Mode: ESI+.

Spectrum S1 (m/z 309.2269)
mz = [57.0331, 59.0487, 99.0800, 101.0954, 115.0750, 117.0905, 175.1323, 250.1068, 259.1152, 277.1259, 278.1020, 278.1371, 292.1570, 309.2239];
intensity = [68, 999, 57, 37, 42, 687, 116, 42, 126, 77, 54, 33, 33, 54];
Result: C15H33O6+; most likely C15H32O6 as [M+H]+. No structure assigned. RT 4.9 min.
Candidates for C15H32O6 [M+H]+, with the chance of each: PPG (5), CC(O)COC(C)COC(C)COC(C)COC(C)CO, p=0.30; CC(O)COCC(C)OC(C)COCC(C)OC(C)CO, p=0.04; CC(O)COC(C)COCC(C)OCC(C)OCC(C)O, p=0.04; none of these, p=0.62
Fragment ions: 57.0331 C3H5O+; 59.0487 C3H7O+; 99.0800 C6H11O+; 115.0750 C6H11O2+; 117.0905 C6H13O2+; 175.1323 C9H19O3+; 309.2239 precursor

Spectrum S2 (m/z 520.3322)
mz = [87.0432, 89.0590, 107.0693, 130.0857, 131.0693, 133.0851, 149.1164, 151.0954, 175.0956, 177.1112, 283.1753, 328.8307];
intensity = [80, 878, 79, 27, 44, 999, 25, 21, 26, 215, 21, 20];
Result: Level 3: C22H46O12 | [M+NH4]+ | undecaethylene glycol or isomer | C(COCCOCCOCCOCCOCCOCCOCCOCCO)OCCOCCO. RT 3.8 min.
Fragment ions: 87.0432 C4H7O2+; 89.0590 C4H9O2+; 131.0693 C6H11O3+; 133.0851 C6H13O3+; 175.0956 C8H15O4+; 177.1112 C8H17O4+

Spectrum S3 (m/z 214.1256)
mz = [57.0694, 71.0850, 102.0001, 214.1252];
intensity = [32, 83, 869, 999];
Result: C11H19NOS, seen as [M+H]+; assigned to Octhilinone, CCCCCCCCn1sccc1=O. RT 8.3 min.
Candidates for C11H19NOS [M+H]+, with the chance of each: Octhilinone, CCCCCCCCn1sccc1=O, p=0.97; none of these, p=0.03
Fragment ions: 71.0850 C5H11+; 102.0001 C3H4NOS+; 214.1252 precursor

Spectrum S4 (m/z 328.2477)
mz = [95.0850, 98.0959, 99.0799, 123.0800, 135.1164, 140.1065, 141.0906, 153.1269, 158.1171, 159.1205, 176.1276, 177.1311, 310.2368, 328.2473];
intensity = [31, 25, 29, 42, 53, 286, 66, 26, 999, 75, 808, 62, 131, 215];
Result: [M+H]+ of C18H33NO4; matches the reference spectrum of CC(C)CC1NC(=O)CCCCCCCC(C)OC(=O)CC1O. RT 7.8 min.
Fragment ions: 123.0800 C8H11O+; 135.1164 C10H15+; 140.1065 C8H14NO+; 158.1171 C8H16NO2+; 176.1276 C8H18NO3+; 310.2368 C18H32NO3+; 328.2473 precursor

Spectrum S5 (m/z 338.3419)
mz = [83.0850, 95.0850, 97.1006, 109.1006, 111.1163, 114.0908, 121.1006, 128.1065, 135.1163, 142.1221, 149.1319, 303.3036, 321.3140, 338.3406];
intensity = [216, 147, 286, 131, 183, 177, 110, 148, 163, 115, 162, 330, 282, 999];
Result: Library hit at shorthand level: FA 22:1 amide | C22H43NO | [M+H]+. The chain is known only by its carbons and double bonds. RT 11.5 min.
Fragment ions: 83.0850 C6H11+; 95.0850 C7H11+; 97.1006 C7H13+; 109.1006 C8H13+; 111.1163 C8H15+; 114.0908 C6H12NO+; 121.1006 C9H13+; 128.1065 C7H14NO+; 135.1163 C10H15+; 142.1221 C8H16NO+; 149.1319 C11H17+; 303.3036 C22H39+; 321.3140 C22H41O+; 338.3406 precursor

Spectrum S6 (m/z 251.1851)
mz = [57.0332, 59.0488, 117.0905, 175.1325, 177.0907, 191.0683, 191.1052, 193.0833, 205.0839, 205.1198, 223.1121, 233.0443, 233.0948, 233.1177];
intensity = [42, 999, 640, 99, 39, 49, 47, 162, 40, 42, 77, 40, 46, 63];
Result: C12H27O5+; most likely C12H26O5 as [M+H]+. No structure assigned. RT 4.1 min.
Candidates for C12H26O5 [M+H]+, with the chance of each: Tetrapropylene glycol, CC(O)COC(C)COC(C)COC(C)CO, p=0.26; CC(O)COCC(C)OC(C)COCC(C)O, p=0.11; none of these, p=0.63
Fragment ions: 57.0332 C3H5O+; 59.0488 C3H7O+; 117.0905 C6H13O2+; 175.1325 C9H19O3+

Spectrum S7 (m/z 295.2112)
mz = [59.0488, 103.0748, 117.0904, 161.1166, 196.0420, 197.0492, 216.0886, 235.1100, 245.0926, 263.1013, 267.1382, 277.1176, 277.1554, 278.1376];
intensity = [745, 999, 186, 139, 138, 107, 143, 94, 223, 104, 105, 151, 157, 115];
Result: C14H31O6+; most likely C14H30O6 as [M+H]+. No structure assigned. RT 4.4 min.
Fragment ions: 59.0488 C3H7O+; 103.0748 C5H11O2+; 117.0904 C6H13O2+; 161.1166 C8H17O3+

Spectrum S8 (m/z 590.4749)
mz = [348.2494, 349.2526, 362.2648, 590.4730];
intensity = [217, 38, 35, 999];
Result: C34H65NNaO5+; most likely C34H65NO5 as [M+Na]+. No structure assigned. RT 13.7 min.
Candidates for C34H65NO5 [M+Na]+, with the chance of each: CC(C)CCCCCCCCCCCC(=O)OC(CCCCCCCCCCCC(C)C)CC(=O)NCC(=O)O, p=0.30; NAGly 15:0/17:0, CCCCCCCCCCCCCCC(=O)OC(CCCCCCCC)CCCCCCCC(=O)NCC(=O)O, p=0.19; CCCCCCCCCCCCCCC(CC(=O)NCC(=O)O)OC(=O)CCCCCCCCCCCC(C)C, p=0.06; none of these, p=0.45
Fragment ions: 348.2494 C19H35NNaO3+; 362.2648 C20H37NNaO3+; 590.4730 precursor

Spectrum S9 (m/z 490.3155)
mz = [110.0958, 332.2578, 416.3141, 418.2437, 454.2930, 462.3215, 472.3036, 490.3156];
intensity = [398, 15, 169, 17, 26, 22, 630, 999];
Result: Composition C28H44NO6+; not identified further. RT 6.1 min.
Candidates for C28H43NO6 [M+H]+, with the chance of each: Borrelidin, CC1CC(C)CC(C)C(O)C(C#N)=CC=CCC(C2CCCC2C(=O)O)OC(=O)CC(O)C(C)C1, p=0.14; none of these, p=0.86
Fragment ions: 110.0958 C7H12N+; 416.3141 C26H42NO3+; 454.2930 C28H40NO4+; 472.3036 C28H42NO5+; 490.3156 precursor

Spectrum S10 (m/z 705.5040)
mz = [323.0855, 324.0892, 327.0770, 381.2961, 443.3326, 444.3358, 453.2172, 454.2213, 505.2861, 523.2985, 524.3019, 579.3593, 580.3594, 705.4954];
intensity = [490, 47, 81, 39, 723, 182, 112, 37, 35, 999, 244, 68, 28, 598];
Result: Not annotated. RT 11.5 min.

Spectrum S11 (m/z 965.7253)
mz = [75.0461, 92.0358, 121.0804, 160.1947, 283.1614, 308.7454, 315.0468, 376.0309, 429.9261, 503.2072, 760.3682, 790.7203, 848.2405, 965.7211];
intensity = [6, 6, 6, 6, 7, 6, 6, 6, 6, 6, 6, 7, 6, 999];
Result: Unassigned. RT 10.5 min.

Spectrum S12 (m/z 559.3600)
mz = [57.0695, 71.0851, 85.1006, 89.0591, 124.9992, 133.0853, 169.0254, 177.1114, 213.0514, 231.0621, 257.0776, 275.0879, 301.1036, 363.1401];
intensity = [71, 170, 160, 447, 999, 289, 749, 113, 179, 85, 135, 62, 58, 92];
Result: C26H56O10P+; most likely C26H55O10P as [M+H]+. No structure assigned. RT 10.6 min.
Candidates for C26H55O10P [M+H]+, with the chance of each: CCCCCCCCCCCCCCOCCOCCOCCOCCOCCOCCOP(=O)(O)O, p=0.49; none of these, p=0.51
Fragment ions: 57.0695 C4H9+; 71.0851 C5H11+; 85.1006 C6H13+; 89.0591 C4H9O2+; 124.9992 C2H6O4P+; 133.0853 C6H13O3+; 169.0254 C4H10O5P+; 177.1114 C8H17O4+; 213.0514 C6H14O6P+; 231.0621 C6H16O7P+; 257.0776 C8H18O7P+; 275.0879 C8H20O8P+; 301.1036 C10H22O8P+; 363.1401 C12H28O10P+

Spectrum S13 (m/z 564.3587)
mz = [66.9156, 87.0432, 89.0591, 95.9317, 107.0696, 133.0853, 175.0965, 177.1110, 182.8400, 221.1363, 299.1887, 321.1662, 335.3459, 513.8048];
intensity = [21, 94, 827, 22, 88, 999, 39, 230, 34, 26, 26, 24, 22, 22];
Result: Formula C24H50O13, ion [M+NH4]+. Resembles dodecaethylene glycol (OCCOCCOCCOCCOCCOCCOCCOCCOCCOCCOCCOCCO) but not peak for peak; possibly an isomer. RT 4.0 min.
Fragment ions: 87.0432 C4H7O2+; 89.0591 C4H9O2+; 133.0853 C6H13O3+; 175.0965 C8H15O4+; 177.1110 C8H17O4+

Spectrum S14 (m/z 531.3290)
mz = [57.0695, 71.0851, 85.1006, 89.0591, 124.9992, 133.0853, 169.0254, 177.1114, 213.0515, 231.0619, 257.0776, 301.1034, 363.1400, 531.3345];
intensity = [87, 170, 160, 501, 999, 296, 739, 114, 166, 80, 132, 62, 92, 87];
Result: C24H52O10P+; most likely C24H51O10P as [M+H]+. No structure assigned. RT 9.6 min.
Candidates for C24H51O10P [M+H]+, with the chance of each: CCCCCCCCCCCCOCCOCCOCCOCCOCCOCCOP(=O)(O)O (in silico), p=0.21; none of these, p=0.79
Fragment ions: 57.0695 C4H9+; 71.0851 C5H11+; 85.1006 C6H13+; 89.0591 C4H9O2+; 124.9992 C2H6O4P+; 133.0853 C6H13O3+; 169.0254 C4H10O5P+; 177.1114 C8H17O4+; 213.0515 C6H14O6P+; 231.0619 C6H16O7P+; 257.0776 C8H18O7P+; 301.1034 C10H22O8P+; 363.1400 C12H28O10P+

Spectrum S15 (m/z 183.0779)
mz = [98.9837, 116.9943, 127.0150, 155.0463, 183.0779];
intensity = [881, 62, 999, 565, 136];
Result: C6H15O4P, seen as [M+H]+; assigned to Triethyl phosphate, CCOP(=O)(OCC)OCC. Class: Organic phosphoric acids and derivatives. RT 4.8 min.
Candidates for C6H15O4P [M+H]+, with the chance of each: Triethyl phosphate, CCOP(=O)(OCC)OCC, p=0.97; none of these, p=0.03
Fragment ions: 98.9837 H4O4P+; 127.0150 C2H8O4P+; 155.0463 C4H12O4P+; 183.0779 precursor

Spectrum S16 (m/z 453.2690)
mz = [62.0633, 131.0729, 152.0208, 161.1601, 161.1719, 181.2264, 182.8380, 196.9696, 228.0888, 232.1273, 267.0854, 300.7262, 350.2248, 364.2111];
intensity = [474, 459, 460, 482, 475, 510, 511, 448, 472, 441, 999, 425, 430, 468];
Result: No annotation. RT 4.5 min.

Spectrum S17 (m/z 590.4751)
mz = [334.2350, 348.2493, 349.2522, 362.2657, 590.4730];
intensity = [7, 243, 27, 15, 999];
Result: C34H65NNaO5+; most likely C34H65NO5 as [M+Na]+. No structure assigned. RT 13.9 min.
Candidates for C34H65NO5 [M+Na]+, with the chance of each: CC(C)CCCCCCCCCCCC(=O)OC(CCCCCCCCCCCC(C)C)CC(=O)NCC(=O)O, p=0.30; NAGly 15:0/17:0, CCCCCCCCCCCCCCC(=O)OC(CCCCCCCC)CCCCCCCC(=O)NCC(=O)O, p=0.19; CCCCCCCCCCCCCCC(CC(=O)NCC(=O)O)OC(=O)CCCCCCCCCCCC(C)C, p=0.06; none of these, p=0.45
Fragment ions: 348.2493 C19H35NNaO3+; 362.2657 C20H37NNaO3+; 590.4730 precursor

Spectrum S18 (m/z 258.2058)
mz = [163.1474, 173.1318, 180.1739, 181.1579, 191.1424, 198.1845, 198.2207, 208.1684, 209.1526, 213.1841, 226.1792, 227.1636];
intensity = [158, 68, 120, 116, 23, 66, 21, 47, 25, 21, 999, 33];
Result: C14H28NO3+; most likely C14H27NO3 as [M+H]+. No structure assigned. Class: Fatty Acyls. RT 8.0 min.
Candidates for C14H27NO3 [M+H]+, with the chance of each: COC(=O)CCCCCCCCCCCC(N)=O (in silico), p=0.09; 14-amino-14-oxotetradecanoic acid, NC(=O)CCCCCCCCCCCCC(=O)O (in silico), p=0.03; none of these, p=0.88
Fragment ions: 163.1474 C12H19+; 173.1318 C13H17+; 180.1739 C12H22N+; 181.1579 C12H21O+; 198.1845 C12H24NO+; 208.1684 C13H22NO+; 226.1792 C13H24NO2+

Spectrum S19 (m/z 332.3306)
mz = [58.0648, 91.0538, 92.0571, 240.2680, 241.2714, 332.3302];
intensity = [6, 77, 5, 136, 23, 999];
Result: Benzyl-dimethyl-tetradecylammonium, CCCCCCCCCCCCCC[N+](C)(C)Cc1ccccc1 or a close isomer (C23H42N, [M]+). RT 9.3 min.
Candidates for C23H42N [M]+, with the chance of each: Benzyl-dimethyl-tetradecylammonium, CCCCCCCCCCCCCC[N+](C)(C)Cc1ccccc1, p=0.96; none of these, p=0.04
Fragment ions: 58.0648 C3H8N+; 91.0538 C7H7+; 240.2680 C16H34N+; 332.3302 precursor

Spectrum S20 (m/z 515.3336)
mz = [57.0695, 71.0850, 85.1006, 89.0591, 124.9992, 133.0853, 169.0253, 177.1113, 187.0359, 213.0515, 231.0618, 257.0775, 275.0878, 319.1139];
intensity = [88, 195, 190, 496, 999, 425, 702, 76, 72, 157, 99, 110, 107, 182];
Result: C24H52O9P+; most likely C24H51O9P as [M+H]+. No structure assigned. Class: Organic phosphoric acids and derivatives. RT 10.5 min.
Candidates for C24H51O9P [M+H]+, with the chance of each: CCCCCCCCCCCCCCOCCOCCOCCOCCOCCOP(=O)(O)O (in silico), p=0.22; none of these, p=0.78
Fragment ions: 57.0695 C4H9+; 71.0850 C5H11+; 85.1006 C6H13+; 89.0591 C4H9O2+; 124.9992 C2H6O4P+; 133.0853 C6H13O3+; 169.0253 C4H10O5P+; 177.1113 C8H17O4+; 187.0359 C4H12O6P+; 213.0515 C6H14O6P+; 231.0618 C6H16O7P+; 257.0775 C8H18O7P+; 275.0878 C8H20O8P+; 319.1139 C10H24O9P+

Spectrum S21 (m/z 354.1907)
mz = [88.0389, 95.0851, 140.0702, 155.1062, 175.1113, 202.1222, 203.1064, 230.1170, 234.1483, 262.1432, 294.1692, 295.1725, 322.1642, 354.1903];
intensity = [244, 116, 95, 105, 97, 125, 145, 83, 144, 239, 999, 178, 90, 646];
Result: C18H28NO6+; most likely C18H27NO6 as [M+H]+. No structure assigned. RT 4.9 min.
Candidates for C18H27NO6 [M+H]+, with the chance of each: COC(=O)CC1C(C(C)=CC=CC(C)C(=O)OC)CNC1C(=O)OC (in silico), p=0.14; none of these, p=0.86
Fragment ions: 88.0389 C3H6NO2+; 95.0851 C7H11+; 140.0702 C7H10NO2+; 155.1062 C9H15O2+; 175.1113 C12H15O+; 202.1222 C13H16NO+; 203.1064 C13H15O2+; 234.1483 C14H20NO2+; 262.1432 C15H20NO3+; 294.1692 C16H24NO4+; 322.1642 C17H24NO5+; 354.1903 precursor

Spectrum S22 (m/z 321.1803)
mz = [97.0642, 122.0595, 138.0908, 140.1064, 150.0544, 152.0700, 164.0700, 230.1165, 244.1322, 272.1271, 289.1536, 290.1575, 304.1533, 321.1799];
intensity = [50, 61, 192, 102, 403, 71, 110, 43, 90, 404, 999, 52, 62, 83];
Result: Composition C17H25N2O4+; not identified further. RT 6.0 min.
Fragment ions: 97.0642 C6H9O+; 122.0595 C7H8NO+; 138.0908 C8H12NO+; 140.1064 C8H14NO+; 150.0544 C8H8NO2+; 152.0700 C8H10NO2+; 164.0700 C9H10NO2+; 230.1165 C14H16NO2+; 244.1322 C15H18NO2+; 272.1271 C16H18NO3+; 289.1536 C16H21N2O3+; 304.1533 C17H22NO4+; 321.1799 precursor

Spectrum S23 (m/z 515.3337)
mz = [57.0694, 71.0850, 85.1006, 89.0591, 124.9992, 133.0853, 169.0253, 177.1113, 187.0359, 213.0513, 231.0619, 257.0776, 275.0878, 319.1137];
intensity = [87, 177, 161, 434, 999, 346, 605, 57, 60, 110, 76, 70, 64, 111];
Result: C24H52O9P+; most likely C24H51O9P as [M+H]+. No structure assigned. RT 10.5 min.
Candidates for C24H51O9P [M+H]+, with the chance of each: CCCCCCCCCCCCCCOCCOCCOCCOCCOCCOP(=O)(O)O (in silico), p=0.22; none of these, p=0.78
Fragment ions: 57.0694 C4H9+; 71.0850 C5H11+; 85.1006 C6H13+; 89.0591 C4H9O2+; 124.9992 C2H6O4P+; 133.0853 C6H13O3+; 169.0253 C4H10O5P+; 177.1113 C8H17O4+; 187.0359 C4H12O6P+; 213.0513 C6H14O6P+; 231.0619 C6H16O7P+; 257.0776 C8H18O7P+; 275.0878 C8H20O8P+; 319.1137 C10H24O9P+

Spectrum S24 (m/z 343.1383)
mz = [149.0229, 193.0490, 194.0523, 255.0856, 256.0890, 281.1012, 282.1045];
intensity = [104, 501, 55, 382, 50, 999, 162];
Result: C16H23O8+; most likely C16H22O8 as [M+H]+. No structure assigned. RT 4.6 min.
Candidates for C16H22O8 [M+H]+, with the chance of each: bis[2-(2-hydroxyethoxy)ethyl] benzene-1,3-dicarboxylate, O=C(OCCOCCO)c1cccc(C(=O)OCCOCCO)c1, p=0.11; bis[2-(2-hydroxyethoxy)ethyl] benzene-1,4-dicarboxylate, O=C(OCCOCCO)c1ccc(C(=O)OCCOCCO)cc1, p=0.10; none of these, p=0.79
Fragment ions: 149.0229 C8H5O3+; 193.0490 C10H9O4+; 255.0856 C12H15O6+; 281.1012 C14H17O6+

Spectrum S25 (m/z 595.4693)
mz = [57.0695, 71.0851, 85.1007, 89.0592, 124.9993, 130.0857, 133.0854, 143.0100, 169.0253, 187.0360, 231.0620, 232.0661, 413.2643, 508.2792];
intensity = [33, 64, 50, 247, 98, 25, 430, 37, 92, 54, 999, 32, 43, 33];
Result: Formula only (level 4): C32H67O7P, [M+H]+. RT 10.9 min.
Fragment ions: 71.0851 C5H11+; 85.1007 C6H13+; 124.9993 C2H6O4P+; 169.0253 C4H10O5P+; 187.0360 C4H12O6P+; 231.0620 C6H16O7P+; 413.2643 C19H42O7P+

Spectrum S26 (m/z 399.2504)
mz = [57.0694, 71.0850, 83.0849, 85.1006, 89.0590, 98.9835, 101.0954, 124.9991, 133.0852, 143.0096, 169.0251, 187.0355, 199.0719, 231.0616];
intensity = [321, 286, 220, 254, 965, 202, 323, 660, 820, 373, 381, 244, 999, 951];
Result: C18H40O7P+; most likely C18H39O7P as [M+H]+. No structure assigned. Class: Organic phosphoric acids and derivatives. RT 9.6 min.
Candidates for C18H39O7P [M+H]+, with the chance of each: 2-[2-(2-dodecoxyethoxy)ethoxy]ethyl dihydrogen phosphate, CCCCCCCCCCCCOCCOCCOCCOP(=O)(O)O, p=0.39; none of these, p=0.61
Fragment ions: 57.0694 C4H9+; 71.0850 C5H11+; 83.0849 C6H11+; 85.1006 C6H13+; 89.0590 C4H9O2+; 98.9835 H4O4P+; 101.0954 C6H13O+; 124.9991 C2H6O4P+; 133.0852 C6H13O3+; 143.0096 C2H8O5P+; 169.0251 C4H10O5P+; 187.0355 C4H12O6P+; 199.0719 C6H16O5P+; 231.0616 C6H16O7P+

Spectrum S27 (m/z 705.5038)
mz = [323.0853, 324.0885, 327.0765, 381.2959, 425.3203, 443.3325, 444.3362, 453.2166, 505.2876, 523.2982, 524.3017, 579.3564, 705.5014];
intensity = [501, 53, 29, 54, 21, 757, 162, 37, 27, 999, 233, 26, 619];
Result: Unknown. RT 11.9 min.

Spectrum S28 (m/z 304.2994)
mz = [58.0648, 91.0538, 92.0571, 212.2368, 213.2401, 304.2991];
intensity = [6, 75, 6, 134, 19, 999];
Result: Benzododecinium, CCCCCCCCCCCC[N+](C)(C)Cc1ccccc1 or a close isomer (C21H38N, [M]+). RT 8.8 min.
Candidates for C21H38N [M]+, with the chance of each: Benzododecinium, CCCCCCCCCCCC[N+](C)(C)Cc1ccccc1, p=0.97; none of these, p=0.03
Fragment ions: 58.0648 C3H8N+; 91.0538 C7H7+; 212.2368 C14H30N+; 304.2991 precursor

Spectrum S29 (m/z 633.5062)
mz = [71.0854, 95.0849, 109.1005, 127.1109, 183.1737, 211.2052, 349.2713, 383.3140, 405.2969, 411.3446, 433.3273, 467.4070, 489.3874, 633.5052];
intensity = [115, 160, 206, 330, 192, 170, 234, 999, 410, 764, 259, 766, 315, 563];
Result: Tentative composition C37H70NaO6+. RT 12.5 min.
Fragment ions: 71.0854 C5H11+; 95.0849 C7H11+; 109.1005 C8H13+; 127.1109 C8H15O+; 183.1737 C12H23O+; 211.2052 C14H27O+; 349.2713 C22H37O3+; 383.3140 C23H43O4+; 411.3446 C25H47O4+; 433.3273 C25H46NaO4+; 467.4070 C29H55O4+; 633.5052 precursor

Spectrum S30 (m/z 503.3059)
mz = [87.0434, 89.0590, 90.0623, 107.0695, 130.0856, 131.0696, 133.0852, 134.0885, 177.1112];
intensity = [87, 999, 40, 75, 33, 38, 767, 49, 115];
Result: [M+H]+ of undecaethylene glycol (C22H46O12); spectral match. OCCOCCOCCOCCOCCOCCOCCOCCOCCOCCOCCO. RT 3.9 min.
Fragment ions: 87.0434 C4H7O2+; 89.0590 C4H9O2+; 107.0695 C4H11O3+; 131.0696 C6H11O3+; 133.0852 C6H13O3+; 177.1112 C8H17O4+

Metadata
Source given for the study: environmental samples
Mass spectrometer: LTQ Orbitrap Elite
Sample: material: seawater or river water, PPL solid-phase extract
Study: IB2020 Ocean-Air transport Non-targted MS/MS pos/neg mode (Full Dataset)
